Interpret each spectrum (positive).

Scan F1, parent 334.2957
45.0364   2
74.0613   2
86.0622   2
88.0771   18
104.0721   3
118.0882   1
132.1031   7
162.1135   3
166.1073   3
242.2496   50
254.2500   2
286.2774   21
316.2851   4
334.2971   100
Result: Main product ions: 286.2774 C17H36NO2+, 242.2496 C15H32NO+, 88.0771 C4H10NO+. Likely formula C18H39NO4 ([M+H]+, ion C18H40NO4+). (p = 0.94). RT = 352 s.
Chance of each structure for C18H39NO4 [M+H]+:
0.12 CCCCCCCCCCCC[N+]([O-])(CCO)CCOCCO (in silico)
0.11 3-[2,3-dihydroxypropyl(dodecyl)amino]propane-1,2-diol, CCCCCCCCCCCCN(CC(O)CO)CC(O)CO
0.77 not listed

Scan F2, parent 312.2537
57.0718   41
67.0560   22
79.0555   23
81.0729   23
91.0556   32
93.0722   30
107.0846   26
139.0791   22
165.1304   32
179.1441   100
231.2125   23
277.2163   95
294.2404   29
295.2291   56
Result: Main product ions: 295.2291 C18H31O3+, 277.2163 C18H29O2+, 179.1441 C12H19O+, 91.0556 C7H7+. The ion is C18H34NO3+. (p = 1.00). RT = 356 s

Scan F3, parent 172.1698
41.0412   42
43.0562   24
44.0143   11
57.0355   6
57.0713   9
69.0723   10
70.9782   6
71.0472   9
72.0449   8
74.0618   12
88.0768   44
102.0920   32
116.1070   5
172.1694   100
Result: Assigned ions: 102.0920 C5H12NO+, 88.0768 C4H10NO+. Likely formula C10H21NO ([M+H]+, ion C10H22NO+). (p = 0.98). RT = 366 s.
Chance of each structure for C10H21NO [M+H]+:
0.49 Decanamide, CCCCCCCCCC(N)=O
0.51 not listed

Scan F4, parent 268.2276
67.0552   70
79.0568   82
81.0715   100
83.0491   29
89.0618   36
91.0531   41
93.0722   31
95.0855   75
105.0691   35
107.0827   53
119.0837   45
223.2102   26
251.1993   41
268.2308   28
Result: Main product ions: 95.0855 C7H11+, 91.0531 C7H7+, 81.0715 C6H9+, 67.0552 C5H7+. The ion is C16H30NO2+. (p = 1.00). RT = 368 s

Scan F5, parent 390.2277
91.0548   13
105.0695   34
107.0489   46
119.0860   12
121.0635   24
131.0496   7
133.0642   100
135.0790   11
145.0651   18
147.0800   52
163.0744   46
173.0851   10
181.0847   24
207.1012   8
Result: Main product ions: 163.0744 C10H11O2+, 147.0800 C10H11O+, 133.0642 C9H9O+, 107.0489 C7H7O+. The ion is C22H32NO5+. (p = 0.99). RT = 369 s

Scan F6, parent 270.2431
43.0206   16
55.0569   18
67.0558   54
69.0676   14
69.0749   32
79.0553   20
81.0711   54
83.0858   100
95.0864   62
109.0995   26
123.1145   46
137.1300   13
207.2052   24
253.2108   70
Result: The ion is C16H32NO2+. (p = 0.96). RT = 369 s

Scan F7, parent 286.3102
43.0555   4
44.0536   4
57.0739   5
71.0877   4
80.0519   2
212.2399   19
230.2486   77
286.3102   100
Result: Main product ions: 230.2486 C14H32NO+, 212.2399 C14H30N+, 43.0555 C3H7+. Likely formula C18H39NO ([M+H]+, ion C18H40NO+). (p = 0.93). RT = 371 s

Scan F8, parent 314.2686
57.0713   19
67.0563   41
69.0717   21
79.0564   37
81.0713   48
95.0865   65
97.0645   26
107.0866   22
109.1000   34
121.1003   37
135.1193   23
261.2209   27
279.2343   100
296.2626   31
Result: Fragments: 279.2343 C18H31O2+, 261.2209 C18H29O+, 121.1003 C9H13+, 109.1000 C8H13+, 95.0865 C7H11+, 81.0713 C6H9+. The ion is C18H36NO3+. (p = 1.00). RT = 372 s

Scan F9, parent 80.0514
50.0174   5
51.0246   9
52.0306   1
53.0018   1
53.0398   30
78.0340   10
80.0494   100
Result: The ion is C5H6N+. Likely class: Pyridines and derivatives. (p = 0.91). RT = 375 s

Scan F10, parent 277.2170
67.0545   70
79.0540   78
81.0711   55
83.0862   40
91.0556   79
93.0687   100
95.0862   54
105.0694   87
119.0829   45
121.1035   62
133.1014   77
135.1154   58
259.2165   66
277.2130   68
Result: Fragment formulas: 105.0694 C8H9+, 93.0687 C7H9+. The ion is C18H29O2+. (p = 0.99). RT = 375 s

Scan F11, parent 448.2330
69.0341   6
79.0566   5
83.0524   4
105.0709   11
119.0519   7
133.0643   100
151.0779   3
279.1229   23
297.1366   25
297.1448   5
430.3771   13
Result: Main product ions: 279.1229 C15H19O5+, 133.0643 C9H9O+, 105.0709 C8H9+, 69.0341 C4H5O+. The ion is C24H34NO7+. (p = 0.96). RT = 375 s

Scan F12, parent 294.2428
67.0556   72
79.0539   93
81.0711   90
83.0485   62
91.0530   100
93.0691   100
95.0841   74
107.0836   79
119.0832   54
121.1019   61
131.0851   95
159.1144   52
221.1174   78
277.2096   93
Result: Fragment formulas: 93.0691 C7H9+, 91.0530 C7H7+. The ion is C18H32NO2+. (p = 0.99). RT = 378 s

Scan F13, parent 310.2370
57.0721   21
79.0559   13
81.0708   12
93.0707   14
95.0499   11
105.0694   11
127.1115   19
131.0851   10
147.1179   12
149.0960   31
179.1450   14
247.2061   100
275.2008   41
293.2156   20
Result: Fragment formulas: 275.2008 C18H27O2+, 247.2061 C17H27O+, 179.1450 C12H19O+, 149.0960 C10H13O+, 127.1115 C8H15O+, 93.0707 C7H9+. The ion is C18H32NO3+. (p = 1.00). RT = 379 s

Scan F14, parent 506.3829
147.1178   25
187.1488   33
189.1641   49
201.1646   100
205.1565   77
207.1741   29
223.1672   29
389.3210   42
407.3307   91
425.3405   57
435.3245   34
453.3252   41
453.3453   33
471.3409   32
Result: Main product ions: 425.3405 C29H45O2+, 407.3307 C29H43O+, 201.1646 C15H21+. The ion is C30H52NO5+. Likely class: Prenol lipids. (p = 1.00). RT = 379 s

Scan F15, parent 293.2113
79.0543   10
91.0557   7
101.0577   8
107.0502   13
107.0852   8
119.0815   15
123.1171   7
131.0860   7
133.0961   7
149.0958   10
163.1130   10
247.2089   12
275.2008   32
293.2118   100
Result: Main product ions: 275.2008 C18H27O2+, 163.1130 C11H15O+, 149.0958 C10H13O+, 107.0852 C8H11+, 107.0502 C7H7O+, 79.0543 C6H7+. The ion is C18H29O3+. Likely class: Fatty Acyls. (p = 0.99). RT = 380 s.
Chance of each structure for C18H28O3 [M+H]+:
0.17 FA 18:4+1O, CCC=CCC1C(=O)C=CC1CCCCCCCC(=O)O
0.83 not listed

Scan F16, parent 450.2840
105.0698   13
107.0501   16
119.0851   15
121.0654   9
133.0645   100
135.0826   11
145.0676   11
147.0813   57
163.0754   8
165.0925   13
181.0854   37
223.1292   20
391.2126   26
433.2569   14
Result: Fragments: 391.2126 C22H31O6+, 181.0854 C10H13O3+, 147.0813 C10H11O+, 133.0645 C9H9O+. Likely formula C25H36O6 ([M+NH4]+, ion C25H40NO6+). Likely class: Benzene and substituted derivatives. (p = 0.99). RT = 381 s

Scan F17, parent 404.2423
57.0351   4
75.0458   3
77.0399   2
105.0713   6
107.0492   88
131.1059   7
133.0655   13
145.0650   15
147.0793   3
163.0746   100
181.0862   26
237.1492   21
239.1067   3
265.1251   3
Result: Fragment formulas: 181.0862 C10H13O3+, 163.0746 C10H11O2+, 107.0492 C7H7O+. The ion is C23H34NO5+. (p = 0.98). RT = 385 s

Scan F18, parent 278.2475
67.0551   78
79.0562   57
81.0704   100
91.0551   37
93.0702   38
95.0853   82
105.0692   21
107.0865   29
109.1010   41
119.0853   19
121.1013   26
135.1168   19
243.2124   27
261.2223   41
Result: Fragments: 261.2223 C18H29O+, 95.0853 C7H11+, 81.0704 C6H9+, 67.0551 C5H7+. The ion is C18H32NO+. (p = 0.98). RT = 386 s

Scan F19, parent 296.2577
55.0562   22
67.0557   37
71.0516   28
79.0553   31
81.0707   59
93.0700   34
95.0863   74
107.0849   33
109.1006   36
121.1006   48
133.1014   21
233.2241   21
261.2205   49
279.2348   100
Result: Peaks explained: 279.2348 C18H31O2+, 261.2205 C18H29O+, 95.0863 C7H11+, 81.0707 C6H9+. The ion is C18H34NO2+. (p = 1.00). RT = 398 s

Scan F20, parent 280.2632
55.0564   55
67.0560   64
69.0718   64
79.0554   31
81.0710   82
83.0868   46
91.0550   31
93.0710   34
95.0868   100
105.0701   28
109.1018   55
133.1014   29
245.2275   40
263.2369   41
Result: Peaks explained: 95.0868 C7H11+, 81.0710 C6H9+, 67.0560 C5H7+. The ion is C18H34NO+. (p = 1.00). RT = 399 s

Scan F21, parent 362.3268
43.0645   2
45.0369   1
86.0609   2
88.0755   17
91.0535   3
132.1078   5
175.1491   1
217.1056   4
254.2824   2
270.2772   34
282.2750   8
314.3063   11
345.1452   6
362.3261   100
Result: Main product ions: 314.3063 C19H40NO2+, 270.2772 C17H36NO+, 254.2824 C17H36N+, 91.0535 C7H7+, 88.0755 C4H10NO+, 86.0609 C4H8NO+. The ion is C20H44NO4+. (p = 0.99). RT = 400 s

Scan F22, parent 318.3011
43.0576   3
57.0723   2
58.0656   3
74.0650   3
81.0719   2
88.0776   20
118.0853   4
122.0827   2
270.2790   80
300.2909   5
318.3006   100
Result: The ion is C18H40NO3+. (p = 0.99). RT = 404 s.
Chance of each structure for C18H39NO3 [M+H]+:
0.27 N,N-bis(2-hydroxyethyl)tetradecan-1-amine oxide, CCCCCCCCCCCCCC[N+]([O-])(CCO)CCO
0.73 not listed

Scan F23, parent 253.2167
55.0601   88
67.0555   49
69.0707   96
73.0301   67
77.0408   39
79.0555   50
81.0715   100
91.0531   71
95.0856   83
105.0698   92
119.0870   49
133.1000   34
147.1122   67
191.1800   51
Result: Peaks explained: 105.0698 C8H9+, 95.0856 C7H11+, 81.0715 C6H9+, 69.0707 C5H9+. The ion is C16H29O2+. (p = 1.00). RT = 406 s

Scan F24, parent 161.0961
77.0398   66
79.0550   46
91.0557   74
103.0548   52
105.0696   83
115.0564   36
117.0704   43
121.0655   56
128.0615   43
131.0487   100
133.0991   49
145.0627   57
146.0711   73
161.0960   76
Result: Main product ions: 131.0487 C9H7O+, 121.0655 C8H9O+, 105.0696 C8H9+, 103.0548 C8H7+, 91.0557 C7H7+, 77.0398 C6H5+. The ion is C11H13O+. (p = 1.00). RT = 408 s

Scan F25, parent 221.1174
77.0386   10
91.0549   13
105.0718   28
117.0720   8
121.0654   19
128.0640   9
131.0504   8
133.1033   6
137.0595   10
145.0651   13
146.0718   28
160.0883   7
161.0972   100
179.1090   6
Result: Main product ions: 161.0972 C11H13O+, 145.0651 C10H9O+, 121.0654 C8H9O+, 91.0549 C7H7+. The ion is C13H17O3+. (p = 1.00). RT = 408 s

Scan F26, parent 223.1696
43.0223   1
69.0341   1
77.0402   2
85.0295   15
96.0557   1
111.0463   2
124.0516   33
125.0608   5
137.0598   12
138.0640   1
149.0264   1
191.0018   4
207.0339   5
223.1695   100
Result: Fragments: 137.0598 C8H9O2+, 125.0608 C7H9O2+, 85.0295 C4H5O2+. Likely formula C14H22O2 ([M+H]+, ion C14H23O2+). (p = 0.99). RT = 408 s

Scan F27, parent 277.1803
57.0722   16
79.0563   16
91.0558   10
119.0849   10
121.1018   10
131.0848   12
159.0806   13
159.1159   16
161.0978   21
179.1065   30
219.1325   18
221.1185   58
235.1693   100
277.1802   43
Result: Fragments: 235.1693 C15H23O2+, 221.1185 C13H17O3+, 179.1065 C11H15O2+, 161.0978 C11H13O+, 159.1159 C12H15+, 159.0806 C11H11O+. Likely formula C17H24O3 ([M+H]+, ion C17H25O3+). (p = 0.92). RT = 408 s

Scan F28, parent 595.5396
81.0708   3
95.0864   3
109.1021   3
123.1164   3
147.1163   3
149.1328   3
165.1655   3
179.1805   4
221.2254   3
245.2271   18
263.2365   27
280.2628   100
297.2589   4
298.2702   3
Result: Fragments: 297.2589 C22H33+, 280.2628 C18H34NO+, 263.2365 C18H31O+, 245.2271 C18H29+. The ion is C36H71N2O4+. (p = 0.99). RT = 411 s

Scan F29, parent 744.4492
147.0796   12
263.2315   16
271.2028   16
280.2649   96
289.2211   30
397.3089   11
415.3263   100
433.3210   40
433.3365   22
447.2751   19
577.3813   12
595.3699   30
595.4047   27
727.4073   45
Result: Fragment formulas: 271.2028 C12H24FN6+, 263.2315 C9H27N8O+. C44H55FN9O+ fits the precursor and fragments; [M+H]+ of C44H54FN9O. Structure not assigned. RT = 411 s

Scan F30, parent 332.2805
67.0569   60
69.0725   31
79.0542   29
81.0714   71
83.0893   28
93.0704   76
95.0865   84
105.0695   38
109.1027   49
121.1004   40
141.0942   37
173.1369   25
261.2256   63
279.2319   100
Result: Main product ions: 279.2319 C18H31O2+, 95.0865 C7H11+, 93.0704 C7H9+. Likely formula C18H34O4 ([M+NH4]+, ion C18H38NO4+). Likely class: Fatty Acyls. (p = 0.91). RT = 417 s

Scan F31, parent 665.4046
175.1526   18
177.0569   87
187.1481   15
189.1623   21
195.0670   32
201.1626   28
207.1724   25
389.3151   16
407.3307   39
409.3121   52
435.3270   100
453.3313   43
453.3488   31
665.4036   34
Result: Peaks explained: 435.3270 C30H43O2+, 409.3121 C28H41O2+, 407.3307 C29H43O+. Likely formula C40H56O8 ([M+H]+, ion C40H57O8+). (p = 0.94). RT = 419 s.
Chance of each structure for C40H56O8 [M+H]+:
0.08 3-O-trans-Feruloyleuscaphic acid, COc1cc(C=CC(=O)OC2C(O)CC3(C)C(CCC4(C)C3CC=C3C5C(C(=O)O)(CCC(C)C5(C)O)CCC34C)C2(C)C)ccc1O
0.04 COc1cc(C=CC(=O)OCC2(C)C(O)CCC3(C)C2CCC2(C)C3CC=C3C4C(C(=O)O)(CCC(C)C4(C)O)CCC32C)ccc1O
0.88 not listed

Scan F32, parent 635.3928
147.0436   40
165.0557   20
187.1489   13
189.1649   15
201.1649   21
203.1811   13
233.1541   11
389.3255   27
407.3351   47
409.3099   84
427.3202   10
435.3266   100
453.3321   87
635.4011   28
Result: Fragments: 435.3266 C30H43O2+, 409.3099 C28H41O2+. Likely formula C39H54O7 ([M+H]+, ion C39H55O7+). (p = 0.93). RT = 421 s

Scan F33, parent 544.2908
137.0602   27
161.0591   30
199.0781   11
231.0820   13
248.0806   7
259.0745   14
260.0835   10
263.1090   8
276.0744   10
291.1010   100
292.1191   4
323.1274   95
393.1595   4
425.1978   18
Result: Likely formula C30H38O8 ([M+NH4]+, ion C30H42NO8+). Likely class: 2-arylbenzofuran flavonoids. (p = 0.99). RT = 422 s.
Chance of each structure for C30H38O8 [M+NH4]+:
0.49 COc1cc(C2Oc3c(OC)cc(C=CCOC(=O)CC(C)C)cc3C2COC(=O)CC(C)C)ccc1O
0.51 not listed

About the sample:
Source given for the study: unidentified soil organisms
Mass spectrometer: TripleTOF 5600
This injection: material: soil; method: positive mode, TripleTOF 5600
Dataset: Nitrogen deposition soil samples
MassIVE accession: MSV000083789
